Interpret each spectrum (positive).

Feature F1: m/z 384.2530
strong (>30%): 135.0441 [C8H7O2+]
medium (5-30%): 57.0704 [C4H9+] 81.0701 [C6H9+] 86.0965 [C5H12N+] 131.0492 [C9H7O+] 161.0598 [C10H9O2+] 175.0754 [C11H11O2+] 187.0753 [C12H11O2+ (C12H23NO lost)] 283.1694 [C19H23O2+ (C5H11NO lost)] 384.2526 [C24H34NO3+ (precursor)]
weak (<5%): 67.0546 [C5H7+] 74.0966 [C4H12N+] 79.0544 81.0338 91.0543 [C7H7+] 93.0698 95.0856 [C7H11+] 121.1014 123.0440 [C7H7O2+] 128.1070 [C7H14NO+] 135.1170 136.0475 145.0648 149.0596 [C9H9O2+] 157.0650 173.0598 [C11H9O2+] 185.0599 [C12H9O2+ (C12H25NO lost)] 201.0910 [C13H13O2+ (C11H21NO lost)] 311.1636 [C20H23O3+ (C4H11N lost)]
Interpretation: Level 2: guineensine | C24H33NO3 | [M+H]+ | CC(C)CNC(=O)C=CC=CCCCCCCC=Cc1ccc2c(c1)OCO2 The spectrum does not place double bonds or branches. Compound class: Benzodioxoles. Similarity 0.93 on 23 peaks. It comes off at 877 s.

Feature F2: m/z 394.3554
strong (>30%): 89.0598 133.0860 195.1228 [C8H19O5+ (C13H29N lost)]
medium (5-30%): 57.0704 [C4H9+] 71.0858 [C5H11+] 85.1014 [C6H13+] 107.0702 [C4H11O3+] 151.0964 [C6H15O4+] 177.1121 377.3275 [C21H45O5+ (NH3 lost)]
weak (<5%): 69.0702 73.0288 378.3305
Interpretation: Ion C21H48NO5+, likely [M+NH4]+ of C21H44O5; structure open. Likely class: Organooxygen compounds. It comes off at 882 s.
Structure candidates for C21H44O5 [M+NH4]+, most likely first: 30% 2-[2-[2-(2-tridecoxyethoxy)ethoxy]ethoxy]ethanol, CCCCCCCCCCCCCOCCOCCOCCOCCO; 5% 2-[2-[2-[2-(11-methyldodecoxy)ethoxy]ethoxy]ethoxy]ethanol, CC(C)CCCCCCCCCCOCCOCCOCCOCCO; 65% not listed

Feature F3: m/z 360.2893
strong (>30%): 57.0703 [C4H9+] 85.0649 [C5H9O+] 86.0964 [C5H12N+] 360.2889 [C23H38NO2+ (precursor)]
medium (5-30%): 69.0703 [C5H9+] 81.0702 [C6H9+] 91.0543 [C7H7+] 93.0702 [C7H9+] 95.0857 [C7H11+] 97.0648 [C6H9O+] 105.0702 [C8H9+] 107.0493 [C7H7O+] 107.0857 [C8H11+] 109.1013 [C8H13+] 112.0755 [C6H10NO+] 113.0961 [C7H13O+] 119.0861 [C9H11+] 123.0439 133.1015 [C10H13+] 135.1166 [C10H15+] 147.1171 [C11H15+] 163.0756 237.0900
weak (<5%): 55.0186 55.0548 [C4H7+] 67.0490 67.0546 [C5H7+] 79.0547 [C6H7+] 99.0810 [C6H11O+] 121.1010 [C9H13+] 133.0655 [C9H9O+] 157.1016 161.1325 [C12H17+ (C11H21NO2 lost)] 202.8796
Interpretation: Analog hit: FA 20:3;O2 amide of piperidine | [M+H-H2O]+ | delta -28.0313 | -C2H4. Ion formula C23H38NO2+. The link is tentative. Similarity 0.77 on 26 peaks. It comes off at 895 s.

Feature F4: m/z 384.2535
strong (>30%): 135.0440 [C8H7O2+] 384.2532 [C24H34NO3+ (precursor)]
medium (5-30%): 57.0703 [C4H9+] 59.0496 86.0966 [C5H12N+] 131.0491 [C9H7O+] 161.0598 [C10H9O2+] 175.0757 [C11H11O2+] 187.0754 [C12H11O2+ (C12H23NO lost)] 283.1689 [C19H23O2+ (C5H11NO lost)]
weak (<5%): 67.0545 [C5H7+] 74.0966 [C4H12N+] 79.0544 81.0700 [C6H9+] 93.0698 95.0855 [C7H11+] 103.0541 105.0698 123.0437 [C7H7O2+] 136.0473 145.0645 149.0599 [C9H9O2+] 185.0600 [C12H9O2+ (C12H25NO lost)] 311.1626 [C20H23O3+ (C4H11N lost)]
Interpretation: C24H33NO3, seen as [M+H]+. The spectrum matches guineensine, CC(C)CNC(=O)C=CC=CCCCCCCC=Cc1ccc2c(c1)OCO2 (MSI level 2). Chain, branch and double-bond positions are not determined. Compound class: Organoheterocyclic compounds / Benzodioxoles. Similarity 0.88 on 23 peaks. It comes off at 909 s.

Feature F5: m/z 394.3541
strong (>30%): 57.0703 [C4H9+] 71.0858 [C5H11+] 85.1013 [C6H13+] 89.0598 133.0861
medium (5-30%): 55.0547 [C4H7+] 59.0497 [C3H7O+] 73.0285 [C3H5O2+] 73.0651 [C4H9O+] 83.0859 [C6H11+] 87.0805 [C5H11O+] 99.1168 [C7H15+] 117.0905 [C6H13O2+] 141.1637 [C10H21+] 151.0966 [C6H15O4+] 154.1174 185.1900 [C12H25O+] 195.1224 [C8H19O5+ (C13H29N lost)] 291.2531 [C16H35O4+ (C5H13NO lost)]
weak (<5%): 69.9342 103.9746
Interpretation: Ion C21H48NO5+, likely [M+NH4]+ of C21H44O5; structure open. It comes off at 925 s.
Structure candidates for C21H44O5 [M+NH4]+, most likely first: 30% 2-[2-[2-(2-tridecoxyethoxy)ethoxy]ethoxy]ethanol, CCCCCCCCCCCCCOCCOCCOCCOCCO; 5% 2-[2-[2-[2-(11-methyldodecoxy)ethoxy]ethoxy]ethoxy]ethanol, CC(C)CCCCCCCCCCOCCOCCOCCOCCO; 65% not listed

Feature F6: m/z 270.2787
strong (>30%): 270.2787 [C17H36NO+ (precursor)]
medium (5-30%): 57.0703 [C4H9+] 71.0858 [C5H11+ (C12H25NO lost)] 158.1540 [C9H20NO+ (C8H16 lost)]
weak (<5%): 76.0346 81.0698 [C6H9+ (C11H27NO lost)] 234.7460 244.2559 252.2336 264.8002
Interpretation: Ion C17H36NO+, likely [M+H]+ of C17H35NO; structure open. It comes off at 950 s.
Structure candidates for C17H35NO [M+H]+, most likely first: 28% N,N-bis(2-ethylhexyl)formamide, CCCCC(CC)CN(C=O)CC(CC)CCCC; 6% N,N-dioctylformamide, CCCCCCCCN(C=O)CCCCCCCC; 4% N-octylnonanamide, CCCCCCCCNC(=O)CCCCCCCC; 62% not listed

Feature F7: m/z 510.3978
strong (>30%): 73.0286 [C3H5O2+] 89.0597 [C4H9O2+] 133.0858 [C6H13O3+]
medium (5-30%): 57.0703 [C4H9+] 71.0857 [C5H11+] 85.1012 [C6H13+] 177.1123 [C8H17O4+] 283.1749 [C12H27O7+] 465.3785 [C25H53O7+ (CH3NO lost)]
weak (<5%): 53.0393 58.9787 73.0651 [C4H9O+] 90.9769 91.0129 199.2398 345.9543 365.1580
Interpretation: Ion C26H56NO8+, likely [M+NH4]+ of C26H52O8; structure open. Likely class: Carboxylic acids and derivatives. It comes off at 976 s.
Structure candidates for C26H52O8 [M+NH4]+, most likely first: 5% CCCCCCCCCCCCCOCCOCCOCCOCCOCCOCCOC=O (in silico); 5% CCCCCCCCCCCCCC(=O)OCCOCCOCCOCCOCCOCCO; 90% not listed

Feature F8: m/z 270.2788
strong (>30%): 270.2794 [C17H36NO+ (precursor)]
medium (5-30%): 57.0704 [C4H9+] 68.0464 74.9578
Interpretation: The ion is C17H36NO+. It comes off at 992 s.

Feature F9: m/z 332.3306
strong (>30%): 91.0544 [C7H7+] 332.3309 [C23H42N+ (precursor)]
medium (5-30%): 58.0658 [C3H8N+] 240.2696 [C16H34N+ (C7H8 lost)]
weak (<5%): 72.0893 149.0600
Interpretation: Benzyl-dimethyl-tetradecylammonium, CCCCCCCCCCCCCC[N+](C)(C)Cc1ccccc1 or a close isomer (C23H42N, [M]+). Likely class: Benzene and substituted derivatives. It comes off at 1027 s.
Structure candidates for C23H42N [M]+, most likely first: 96% Benzyl-dimethyl-tetradecylammonium, CCCCCCCCCCCCCC[N+](C)(C)Cc1ccccc1; 4% not listed

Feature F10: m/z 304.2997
strong (>30%): 91.0542 [C7H7+] 304.2992 [C21H38N+ (precursor)]
medium (5-30%): 58.0656 [C3H8N+] 113.0598 212.2369 [C14H30N+ (C7H8 lost)] 226.8936
weak (<5%): 51.0082 57.0704 [C4H9+] 71.0852 [C5H11+] 80.0498 [C5H6N+] 86.0961 [C5H12N+] 90.9766 104.0955 140.8875 208.8829 280.8672
Interpretation: Benzododecinium, CCCCCCCCCCCC[N+](C)(C)Cc1ccccc1 or a close isomer (C21H38N, [M]+). Likely class: Benzene and substituted derivatives. It comes off at 1062 s.
Structure candidates for C21H38N [M]+, most likely first: 96% Benzododecinium, CCCCCCCCCCCC[N+](C)(C)Cc1ccccc1; 4% not listed

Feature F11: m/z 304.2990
strong (>30%): 91.0543 [C7H7+] 304.2993 [C21H38N+ (precursor)]
medium (5-30%): 58.0656 [C3H8N+] 90.9768 113.0599 212.2376 [C14H30N+ (C7H8 lost)]
weak (<5%): 55.0035 58.9014 64.9779 70.0134 76.0983 80.0496 [C5H6N+] 96.9560 107.9669 183.1396 208.8818 270.3210
Interpretation: Benzododecinium, CCCCCCCCCCCC[N+](C)(C)Cc1ccccc1 or a close isomer (C21H38N, [M]+). It comes off at 1099 s.
Structure candidates for C21H38N [M]+, most likely first: 98% Benzododecinium, CCCCCCCCCCCC[N+](C)(C)Cc1ccccc1; 2% not listed

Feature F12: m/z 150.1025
strong (>30%): 109.0763 [C6H9N2+ (C2H3N lost)] 150.1026 [C8H12N3+ (precursor)]
medium (5-30%): 67.9353 91.0544 [C7H7+ (CH5N3 lost)] 100.0245 110.0602 110.0841 126.9722 128.0195 133.0764 [C8H9N2+ (NH3 lost)] 134.0714 [C7H8N3+ (CH4 lost)] 140.9514
weak (<5%): 89.0599 93.0452 [C5H5N2+ (C3H7N lost)] 97.1162 105.0033 108.0558 [C5H6N3+ (C3H6 lost)] 108.9041 123.0553 123.0918 [C7H11N2+ (HCN lost)]
Interpretation: The ion is C8H12N3+. It comes off at 1103 s.

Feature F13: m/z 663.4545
strong (>30%): 383.1419 [C22H24O4P+] 439.2040 [C26H32O4P+] 495.2656 [C30H40O4P+ (C12H24 lost)] 551.3287 [C34H48O4P+ (C8H16 lost)]
medium (5-30%): 57.0704 327.0779 [C18H16O4P+] 440.2067 496.2705 552.3333 607.3923 [C38H56O4P+ (C4H8 lost)] 608.3991
weak (<5%): 90.9476 147.1169 326.2496 328.0763 365.2058 383.2151 384.1454 495.2016 663.4467 [C42H64O4P+ (precursor)]
Interpretation: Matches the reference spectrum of Tris(2,4-di-tert-butylphenyl)phosphate. Formula C42H63O4P, ion [M+H]+, structure CC(C)(C)c1ccc(OP(=O)(Oc2ccc(C(C)(C)C)cc2C(C)(C)C)Oc2ccc(C(C)(C)C)cc2C(C)(C)C)c(C(C)(C)C)c1. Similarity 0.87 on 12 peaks. It comes off at 1112 s.

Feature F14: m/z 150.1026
strong (>30%): 109.0762 [C6H9N2+ (C2H3N lost)] 150.1024 [C8H12N3+ (precursor)]
medium (5-30%): 91.0544 [C7H7+ (CH5N3 lost)] 110.0600 110.0839 133.0764 [C8H9N2+ (NH3 lost)] 134.0715 [C7H8N3+ (CH4 lost)]
weak (<5%): 58.0423 64.9029 67.9354 68.0499 [C4H6N+ (C4H6N2 lost)] 82.9450 84.9573 87.0041 89.0598 93.0443 [C5H5N2+ (C3H7N lost)] 95.0864 [C7H11+ (CHN3 lost)] 100.0247 123.0553 128.0193 138.9660 141.0658
Interpretation: The ion is C8H12N3+. It comes off at 1143 s.

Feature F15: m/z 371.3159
strong (>30%): 101.0598 [C5H9O2+] 111.0441 [C6H7O2+] 129.0547 [C6H9O3+] 147.0653 [C6H11O4+]
medium (5-30%): 55.0547 [C4H7+] 57.0704 [C4H9+ from *CCCC] 71.0858 [C5H11+] 83.0493 [C5H7O+]
weak (<5%): 130.0581 148.0685
Interpretation: C22H42O4, seen as [M+H]+. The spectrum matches Di(2-ethylhexyl) adipate, CCCCC(CC)COC(=O)CCCCC(=O)OCC(CC)CCCC (MSI level 2). A positional isomer or stereoisomer could give the same spectrum. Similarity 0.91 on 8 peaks. It comes off at 1151 s.

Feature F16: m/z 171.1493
strong (>30%): 72.0446 [C3H6NO+ (C6H13N lost)] 89.0709 [C3H9N2O+ (C6H10 lost)] 171.1491 [C9H19N2O+ (precursor)]
medium (5-30%): 59.0608 [C2H7N2+ (C7H12O lost)] 83.0856 [C6H11+ (C3H8N2O lost)] 130.0611
weak (<5%): 55.0547 [C4H7+ (C5H12N2O lost)] 60.0448 71.0494 71.8844 88.9528 100.1120 137.9937 148.9767 155.8204
Interpretation: Ion C9H19N2O+, likely [M+H]+ of C9H18N2O; structure open. It comes off at 1176 s.
Structure candidates for C9H18N2O [M+H]+, most likely first: 10% 3-Cyclohexyl-1,1-dimethylurea, CN(C)C(=O)NC1CCCCC1; 90% not listed

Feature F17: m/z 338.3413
strong (>30%): 57.0704 [C4H9+] 69.0702 [C5H9+] 71.0858 [C5H11+] 81.0701 [C6H9+] 83.0856 [C6H11+] 95.0855 [C7H11+] 97.1012 [C7H13+] 109.1010 [C8H13+] 111.1169 [C8H15+] 135.1168 [C10H15+] 303.3041 [C22H39+ (H2O + NH3 lost)] 321.3151 [C22H41O+ (NH3 lost)] 338.3410 [C22H44NO+ (precursor)]
medium (5-30%): 55.0547 [C4H7+] 67.0546 [C5H7+] 85.1013 [C6H13+] 86.0599 [C4H8NO+] 93.0700 [C7H9+] 97.0651 [C6H9O+] 100.0757 [C5H10NO+] 107.0853 [C8H11+] 111.0804 [C7H11O+] 114.0914 [C6H12NO+] 121.1011 [C9H13+] 123.1168 [C9H15+] 125.0960 [C8H13O+] 125.1324 [C9H17+] 128.1070 [C7H14NO+] 139.1115 [C9H15O+ (C13H29N lost)] 142.1227 [C8H16NO+ (C14H28 lost)] 149.1327 [C11H17+ (C11H27NO lost)] 163.1486 [C12H19+ (C10H25NO lost)] 177.1635 [C13H21+ (C9H23NO lost)] 184.8885
weak (<5%): 153.1274 184.1695
Interpretation: C22H43NO, seen as [M+H]+: FA 22:1 amide. Double-bond position and branching are not determined. It comes off at 1182 s.

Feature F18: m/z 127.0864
strong (>30%): 59.0608 [C2H7N2+ (C4H4O lost)] 85.0761 [C4H9N2+ (C2H2O lost)] 127.0867 [C6H11N2O+ (precursor)]
medium (5-30%): 68.0498 [C4H6N+ (C2H5NO lost)] 69.0338 [C4H5O+ (C2H6N2 lost)] 82.0655 [C5H8N+ (CH3NO lost)] 84.9598 85.0397 [C3H5N2O+ (C3H6 lost)] 86.0600 [C4H8NO+ (C2H3N lost)] 86.0964 99.0918 [C5H11N2+ (CO lost)] 104.9518 110.0600 [C6H8NO+ (NH3 lost)] 116.9718
weak (<5%): 55.0545 57.9352 58.0656 58.9374 60.0449 83.0856 84.0809 [C5H10N+ (HNCO lost)] 86.9412 109.0759 [C6H9N2+ (H2O lost)] 110.0966 118.9674
Interpretation: The ion is C6H11N2O+. It comes off at 1202 s.

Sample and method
Instrument: Q-Exactive plus
Study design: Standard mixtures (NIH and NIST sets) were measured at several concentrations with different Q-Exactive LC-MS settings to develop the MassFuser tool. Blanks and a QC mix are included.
Run details: run type: standard; dose: concentration level 1; material: NIH standard mixture; method: MS1 resolution 17K, TOP8
Data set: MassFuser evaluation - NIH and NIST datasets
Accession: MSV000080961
